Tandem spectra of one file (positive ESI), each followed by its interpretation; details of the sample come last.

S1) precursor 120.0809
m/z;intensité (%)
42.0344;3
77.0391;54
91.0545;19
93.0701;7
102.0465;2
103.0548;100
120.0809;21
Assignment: The ion is C8H10N+.
Peaks: 120.0809: C8H10N+ (precursor); 103.0548: C8H7+ (NH3 lost); 93.0701: C7H9+ (HCN lost); 91.0545: C7H7+ (CH3N lost); 77.0391: C6H5+ (C2H5N lost)

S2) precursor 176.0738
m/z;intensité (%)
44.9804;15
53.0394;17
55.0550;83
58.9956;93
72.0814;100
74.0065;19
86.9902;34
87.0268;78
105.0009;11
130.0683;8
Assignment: Likely formula C7H13NO2S ([M+H]+, ion C7H14NO2S+). Class: Carboxylic acids and derivatives.
Chance of each structure for C7H13NO2S [M+H]+: 2-propan-2-yl-1,3-thiazolidine-4-carboxylic acid, CC(C)C1NC(C(=O)O)CS1 (0.30); 5,6-dimethylthiomorpholine-3-carboxylic acid, CC1NC(C(=O)O)CSC1C (0.10); CC1(C)CNC(C(=O)O)CS1 (in silico) (0.06); 2-propyl-1,3-thiazolidine-4-carboxylic acid, CCCC1NC(C(=O)O)CS1 (0.03); not listed (0.51)
Peaks: 130.0683: C6H12NS+ (CH2O2 lost); 105.0009: C3H5O2S+ (C4H9N lost); 87.0268: C4H7S+ (C3H7NO2 lost); 86.9902: C3H3OS+ (C4H11NO lost); 74.0065: C2H4NS+; 72.0814: C4H10N+; 58.9956: C2H3S+; 55.0550: C4H7+; 53.0394: C4H5+

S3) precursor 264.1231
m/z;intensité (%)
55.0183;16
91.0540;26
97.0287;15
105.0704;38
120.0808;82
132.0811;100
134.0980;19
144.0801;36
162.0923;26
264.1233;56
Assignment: The ion is C14H18NO4+.
Peaks: 264.1233: C14H18NO4+ (precursor); 144.0801: C10H10N+; 132.0811: C9H10N+; 120.0808: C8H10N+; 105.0704: C8H9+; 97.0287: C5H5O2+; 91.0540: C7H7+; 55.0183: C3H3O+

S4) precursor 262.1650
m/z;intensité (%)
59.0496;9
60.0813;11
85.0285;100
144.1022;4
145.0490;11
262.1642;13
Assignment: [M+H]+ of CAR 5:0;O, C12H23NO5 (rule-based lipid annotation). Only the carbons, unsaturation and extra oxygens of the chain are known.
Peaks: 262.1642: C12H24NO5+ (precursor); 145.0490: C6H9O4+; 144.1022: C7H14NO2+; 85.0285: C4H5O2+; 60.0813: C3H10N+; 59.0496: C3H7O+

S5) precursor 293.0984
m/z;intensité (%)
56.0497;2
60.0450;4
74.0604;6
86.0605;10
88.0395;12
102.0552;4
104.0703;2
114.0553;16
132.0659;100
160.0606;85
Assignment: C10H16N2O8, seen as [M+H]+. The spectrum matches EDTA, O=C(O)CN(CCN(CC(=O)O)CC(=O)O)CC(=O)O (MSI level 2). Compound class: Organic acids and derivatives / Carboxylic acids and derivatives.
Peaks: 160.0606: C6H10NO4+ (piece *CCN(CC(=O)O)CC(=O)O); 132.0659: C5H10NO3+; 114.0553: C5H8NO2+; 104.0703: C4H10NO2+; 102.0552: C4H8NO2+; 88.0395: C3H6NO2+; 86.0605: C4H8NO+; 74.0604: C3H8NO+; 60.0450: C2H6NO+; 56.0497: C3H6N+

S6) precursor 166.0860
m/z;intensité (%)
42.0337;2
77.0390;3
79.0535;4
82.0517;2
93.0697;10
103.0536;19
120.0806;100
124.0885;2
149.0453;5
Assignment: Neutral formula C9H11NO2 ([M+H]+); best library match Phenylalanine, SMILES NC(Cc1ccccc1)C(=O)O. Stereochemistry is not determined. Compound class: Carboxylic acids and derivatives.
Peaks: 120.0806: C8H10N+ phenylalanine immonium; 103.0536: C8H7+ (CH5NO2 lost); 93.0697: C7H9+ (piece *Cc1ccccc1); 79.0535: C6H7+ (piece *c1ccccc1); 77.0390: C6H5+ phenyl

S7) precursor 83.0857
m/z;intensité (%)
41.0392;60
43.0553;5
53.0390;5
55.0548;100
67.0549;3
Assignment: The ion is C6H11+.
Peaks: 55.0548: C4H7+ (C2H4 lost); 53.0390: C4H5+ (C2H6 lost); 41.0392: C3H5+ (C3H6 lost)

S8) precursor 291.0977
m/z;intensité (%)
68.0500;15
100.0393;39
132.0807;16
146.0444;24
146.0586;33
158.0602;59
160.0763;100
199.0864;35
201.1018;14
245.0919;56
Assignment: Likely formula C14H14N2O5 ([M+H]+, ion C14H15N2O5+). Class: Carboxylic acids and derivatives.
Peaks: 245.0919: C13H13N2O3+ (CH2O2 lost); 201.1018: C12H13N2O+ (C2H2O4 lost); 199.0864: C12H11N2O+ (C2H4O4 lost); 160.0763: C10H10NO+; 158.0602: C10H8NO+; 146.0444: C5H8NO4+; 132.0807: C9H10N+; 100.0393: C4H6NO2+; 68.0500: C4H6N+

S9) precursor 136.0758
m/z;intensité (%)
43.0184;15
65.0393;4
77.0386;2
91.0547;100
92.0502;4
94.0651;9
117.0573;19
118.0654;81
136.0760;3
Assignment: The ion is C8H10NO+. Class: Organooxygen compounds. Possibly formed in the source.
Peaks: 136.0760: C8H10NO+ (precursor); 118.0654: C8H8N+ (H2O lost); 117.0573: C8H7N+•; 94.0651: C6H8N+ (C2H2O lost); 91.0547: C7H7+ (CH3NO lost); 43.0184: C2H3O+ (C6H7N lost)

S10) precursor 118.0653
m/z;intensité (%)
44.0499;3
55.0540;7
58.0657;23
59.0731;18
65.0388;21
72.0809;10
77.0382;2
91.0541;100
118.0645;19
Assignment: The ion is C8H8N+. Class: Indoles and derivatives.
Peaks: 118.0645: C8H8N+ (precursor); 91.0541: C7H7+ (HCN lost); 65.0388: C5H5+ (C3H3N lost)

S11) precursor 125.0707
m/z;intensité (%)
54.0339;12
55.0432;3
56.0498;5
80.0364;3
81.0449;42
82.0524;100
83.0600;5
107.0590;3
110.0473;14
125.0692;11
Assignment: Likely formula C6H8N2O ([M+H]+, ion C6H9N2O+).
Chance of each structure for C6H8N2O [M+H]+: 2-methoxy-3-methylpyrazine, COc1nccnc1C (0.22); not listed (0.78)
Peaks: 110.0473: C5H6N2O+•; 83.0600: C4H7N2+ (C2H2O lost); 81.0449: C4H5N2+ (C2H4O lost); 56.0498: C3H6N+ (C3H3NO lost); 54.0339: C3H4N+ (C3H5NO lost)

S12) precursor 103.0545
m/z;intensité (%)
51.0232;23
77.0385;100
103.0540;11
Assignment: The ion is C8H7+.
Peaks: 103.0540: C8H7+ (precursor); 77.0385: C6H5+ (C2H2 lost); 51.0232: C4H3+ (C4H4 lost)

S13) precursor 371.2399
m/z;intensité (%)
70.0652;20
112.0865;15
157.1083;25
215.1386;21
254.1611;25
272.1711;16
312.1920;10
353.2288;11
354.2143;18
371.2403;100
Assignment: Likely formula C16H30N6O4 ([M+H]+, ion C16H31N6O4+). Class: Carboxylic acids and derivatives.
Chance of each structure for C16H30N6O4 [M+H]+: Arg-Pro-Val, CC(C)C(NC(=O)C1CCCN1C(=O)C(N)CCCN=C(N)N)C(=O)O (0.47); not listed (0.53)
Peaks: 371.2403: C16H31N6O4+ (precursor); 354.2143: C16H28N5O4+ (NH3 lost); 353.2288: C16H29N6O3+ (H2O lost); 312.1920: C15H26N3O4+ (CH5N3 lost); 272.1711: C11H22N5O3+ (C5H9NO lost); 254.1611: C11H20N5O2+; 215.1386: C10H19N2O3+; 157.1083: C6H13N4O+; 112.0865: C5H10N3+; 70.0652: C4H8N+

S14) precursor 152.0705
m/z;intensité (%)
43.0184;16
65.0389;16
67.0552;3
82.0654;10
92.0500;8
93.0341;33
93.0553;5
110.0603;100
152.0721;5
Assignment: Acetaminophen, C8H9NO2, [M+H]+, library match (level 2). SMILES CC(=O)Nc1ccc(O)cc1 Alternative with the same formula: 2-Acetamidophenol (CC(=O)Nc1ccccc1O). Compound class: Phenols.
Peaks: 152.0721: C8H10NO2+ (precursor); 110.0603: C6H8NO+ (C2H2O lost); 93.0341: C6H5O+ (C2H5NO lost); 92.0500: C6H6N+ (C2H4O2 lost); 82.0654: C5H8N+ (C3H2O2 lost); 65.0389: C5H5+ (C3H5NO2 lost); 43.0184: C2H3O+

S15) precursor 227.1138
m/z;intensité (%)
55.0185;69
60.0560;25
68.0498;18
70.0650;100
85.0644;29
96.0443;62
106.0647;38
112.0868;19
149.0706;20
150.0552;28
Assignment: Likely formula C9H14N4O3 ([M+H]+, ion C9H15N4O3+).
Peaks: 150.0552: C8H8NO2+ (CH7N3O lost); 149.0706: C8H9N2O+ (CH6N2O2 lost); 112.0868: C5H10N3+; 106.0647: C7H8N+; 96.0443: C5H6NO+; 85.0644: C5H9O+; 70.0650: C4H8N+; 68.0498: C4H6N+; 55.0185: C3H3O+

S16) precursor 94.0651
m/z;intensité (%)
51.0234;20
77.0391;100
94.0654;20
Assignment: The ion is C6H8N+. Class: Benzene and substituted derivatives.
Peaks: 94.0654: C6H8N+ (precursor); 77.0391: C6H5+ (NH3 lost); 51.0234: C4H3+ (C2H5N lost)

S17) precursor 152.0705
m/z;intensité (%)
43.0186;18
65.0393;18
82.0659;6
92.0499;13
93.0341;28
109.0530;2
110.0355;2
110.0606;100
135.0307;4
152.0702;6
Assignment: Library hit: Acetaminophen; C8H9NO2; [M+H]+; CC(=O)Nc1ccc(O)cc1. Alternative with the same formula: 2-Acetamidophenol (CC(=O)Nc1ccccc1O). (Benzenoids > Phenols).
Peaks: 152.0702: C8H10NO2+ (precursor); 110.0606: C6H8NO+ (C2H2O lost); 93.0341: C6H5O+ (C2H5NO lost); 92.0499: C6H6N+ (C2H4O2 lost); 82.0659: C5H8N+ (C3H2O2 lost); 65.0393: C5H5+ (C3H5NO2 lost); 43.0186: C2H3O+

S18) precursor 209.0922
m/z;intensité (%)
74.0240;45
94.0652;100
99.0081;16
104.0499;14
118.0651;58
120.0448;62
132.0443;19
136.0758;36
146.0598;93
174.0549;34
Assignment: [M+H]+ of Kynurenine (C10H12N2O3); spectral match. Nc1ccccc1C(=O)CC(N)C(=O)O No standard was run, so an isomer is possible. Compound class: Organooxygen compounds.
Peaks: 174.0549: C10H8NO2+ (H2O + NH3 lost); 146.0598: C9H8NO+ (CH5NO2 lost); 136.0758: C8H10NO+ (piece *CC(=O)c1ccccc1N); 132.0443: C8H6NO+ (C2H7NO2 lost); 120.0448: C7H6NO+ (piece *C(=O)c1ccccc1N); 118.0651: C8H8N+ (C2H5NO3 lost); 104.0499: C7H6N+; 99.0081: C4H3O3+; 94.0652: C6H8N+ (piece *c1ccccc1N); 74.0240: C2H4NO2+

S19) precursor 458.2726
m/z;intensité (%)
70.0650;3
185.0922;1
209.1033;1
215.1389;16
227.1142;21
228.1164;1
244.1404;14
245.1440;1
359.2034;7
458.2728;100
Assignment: Likely formula C19H35N7O6 ([M+H]+, ion C19H36N7O6+). Class: Polypeptides.
Chance of each structure for C19H35N7O6 [M+H]+: CC(C)C(NC(=O)C1CCCN1C(=O)C(CCCNC(=N)N)NC(=O)C(N)CO)C(=O)O (in silico) (0.20); not listed (0.80)
Peaks: 458.2728: C19H36N7O6+ (precursor); 359.2034: C14H27N6O5+ (C5H9NO lost); 244.1404: C9H18N5O3+; 227.1142: C9H15N4O3+; 215.1389: C10H19N2O3+; 209.1033: C9H13N4O2+; 185.0922: C8H13N2O3+; 70.0650: C4H8N+

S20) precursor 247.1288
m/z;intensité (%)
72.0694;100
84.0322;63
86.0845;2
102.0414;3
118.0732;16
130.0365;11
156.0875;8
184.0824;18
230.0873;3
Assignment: No confident match or formula.

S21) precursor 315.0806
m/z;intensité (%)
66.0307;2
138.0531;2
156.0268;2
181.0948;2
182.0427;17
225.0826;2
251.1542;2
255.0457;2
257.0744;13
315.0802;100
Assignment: Level 3: C10H16N2O8 | [M+Na]+ | EDTA or isomer | OC(=O)CN(CCN(CC(=O)O)CC(=O)O)CC(=O)O. (Carboxylic acids and derivatives).
Peaks: 315.0802: C10H16N2NaO8+ (precursor); 257.0744: C8H14N2NaO6+ (C2H2O2 lost); 182.0427: C6H9NNaO4+; 156.0268: C4H7NNaO4+; 138.0531: C5H9NNaO2+

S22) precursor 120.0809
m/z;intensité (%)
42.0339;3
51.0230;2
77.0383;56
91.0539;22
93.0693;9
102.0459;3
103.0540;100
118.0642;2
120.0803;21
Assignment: The ion is C8H10N+.
Peaks: 120.0803: C8H10N+ (precursor); 103.0540: C8H7+ (NH3 lost); 93.0693: C7H9+ (HCN lost); 91.0539: C7H7+ (CH3N lost); 77.0383: C6H5+ (C2H5N lost)

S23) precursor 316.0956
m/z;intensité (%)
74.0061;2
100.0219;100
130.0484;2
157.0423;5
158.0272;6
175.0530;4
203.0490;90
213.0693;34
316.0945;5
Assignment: Likely formula C12H17N3O5S ([M+H]+, ion C12H18N3O5S+). Class: Carboxylic acids and derivatives.
Peaks: 316.0945: C12H18N3O5S+ (precursor); 213.0693: C9H13N2O2S+; 203.0490: C7H11N2O3S+; 158.0272: C6H8NO2S+; 157.0423: C6H9N2OS+; 100.0219: C4H6NS+

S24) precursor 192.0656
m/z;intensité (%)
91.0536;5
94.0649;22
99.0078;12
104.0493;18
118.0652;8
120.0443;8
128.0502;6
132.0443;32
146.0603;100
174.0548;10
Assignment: Likely formula C10H9NO3 ([M+H]+, ion C10H10NO3+).
Peaks: 174.0548: C10H8NO2+ (H2O lost); 146.0603: C9H8NO+ (CH2O2 lost); 132.0443: C8H6NO+ (C2H4O2 lost); 128.0502: C9H6N+ (CH2O2 + H2O lost); 120.0443: C7H6NO+ (C3H4O2 lost); 118.0652: C8H8N+ (C2H2O3 lost); 104.0493: C7H6N+ (C3H4O3 lost); 99.0078: C4H3O3+ (C6H7N lost); 94.0649: C6H8N+ (C4H2O3 lost); 91.0536: C7H7+

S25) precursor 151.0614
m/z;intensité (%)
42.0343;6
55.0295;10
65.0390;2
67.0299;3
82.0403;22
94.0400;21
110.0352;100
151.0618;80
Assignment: The ion is C6H7N4O+. Class: Imidazopyrimidines.
Peaks: 151.0618: C6H7N4O+ (precursor); 110.0352: C4H4N3O+ (C2H3N lost); 94.0400: C4H4N3+ (C2H3NO lost); 82.0403: C3H4N3+ (C3H3NO lost); 55.0295: C2H3N2+ (C4H4N2O lost); 42.0343: C2H4N+

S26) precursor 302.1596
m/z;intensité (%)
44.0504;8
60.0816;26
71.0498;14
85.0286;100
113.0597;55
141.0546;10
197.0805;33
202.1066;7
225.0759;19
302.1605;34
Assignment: CAR 7:2;O2, C14H23NO6, [M+H]+; acylcarnitine by its class-specific fragments.
Peaks: 302.1605: C14H24NO6+ (precursor); 225.0759: C11H13O5+ (C3H11NO lost); 202.1066: C9H16NO4+; 197.0805: C10H13O4+; 141.0546: C7H9O3+; 113.0597: C6H9O2+; 85.0286: C4H5O2+; 71.0498: C4H7O+; 60.0816: C3H10N+; 44.0504: C2H6N+

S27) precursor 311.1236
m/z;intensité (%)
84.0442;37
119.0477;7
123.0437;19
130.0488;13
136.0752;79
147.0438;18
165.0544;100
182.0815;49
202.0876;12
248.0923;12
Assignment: [M+H]+ of Glutamyltyrosine (C14H18N2O6); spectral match. NC(CCC(=O)NC(Cc1ccc(O)cc1)C(=O)O)C(=O)O Isomers are not excluded. Class: Organic acids and derivatives > Carboxylic acids and derivatives.
Peaks: 248.0923: C13H14NO4+ (CH5NO2 lost); 182.0815: C9H12NO3+ (piece *NC(Cc1ccc(O)cc1)C(=O)O); 165.0544: C9H9O3+ (piece *C(Cc1ccc(O)cc1)C(=O)O); 147.0438: C9H7O2+; 136.0752: C8H10NO+ tyrosine immonium; 130.0488: C5H8NO3+ (piece *C(=O)CCC(N)C(=O)O); 123.0437: C7H7O2+; 84.0442: C4H6NO+

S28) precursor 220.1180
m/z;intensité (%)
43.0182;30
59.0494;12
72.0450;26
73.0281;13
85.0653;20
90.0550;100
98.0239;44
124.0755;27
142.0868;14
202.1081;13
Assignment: pantothenic acid, C9H17NO5, [M+H]+, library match (level 2). SMILES CC(C)(CO)C(O)C(=O)NCCC(=O)O. (Organic oxygen compounds > Organooxygen compounds).
Peaks: 142.0868: C7H12NO2+ (C2H6O3 lost); 124.0755: C7H10NO+ (C2H8O4 lost); 98.0239: C4H4NO2+; 90.0550: C3H8NO2+; 85.0653: C5H9O+; 73.0281: C3H5O2+; 72.0450: C3H6NO+; 59.0494: C3H7O+; 43.0182: C2H3O+

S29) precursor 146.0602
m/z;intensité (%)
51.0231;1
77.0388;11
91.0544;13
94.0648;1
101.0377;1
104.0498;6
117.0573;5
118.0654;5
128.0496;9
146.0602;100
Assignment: The ion is C9H8NO+. Class: Quinolines and derivatives. Possibly formed in the source.
Peaks: 146.0602: C9H8NO+ (precursor); 128.0496: C9H6N+ (H2O lost); 118.0654: C8H8N+ (CO lost); 117.0573: C8H7N+•; 104.0498: C7H6N+ (C2H2O lost); 101.0377: C8H5+ (CH3NO lost); 91.0544: C7H7+ (C2HNO lost); 77.0388: C6H5+ (C3H3NO lost); 51.0231: C4H3+ (C5H5NO lost)

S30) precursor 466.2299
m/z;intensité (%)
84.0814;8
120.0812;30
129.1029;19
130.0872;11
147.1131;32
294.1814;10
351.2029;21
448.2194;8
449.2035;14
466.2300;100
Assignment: Likely formula C21H31N5O7 ([M+H]+, ion C21H32N5O7+).
Chance of each structure for C21H31N5O7 [M+H]+: NCCCCC(NC(=O)C(Cc1ccccc1)NC(=O)CNC(=O)C(N)CC(=O)O)C(=O)O (in silico) (0.22); not listed (0.78)
Peaks: 466.2300: C21H32N5O7+ (precursor); 449.2035: C21H29N4O7+ (NH3 lost); 448.2194: C21H30N5O6+ (H2O lost); 351.2029: C17H27N4O4+; 294.1814: C15H24N3O3+; 147.1131: C6H15N2O2+; 129.1029: C6H13N2O+; 120.0812: C8H10N+; 84.0814: C5H10N+

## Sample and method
Species: Homo sapiens
MS platform: 6545 Q-TOF LC/MS
Sample: dose: 30 uL injection
Data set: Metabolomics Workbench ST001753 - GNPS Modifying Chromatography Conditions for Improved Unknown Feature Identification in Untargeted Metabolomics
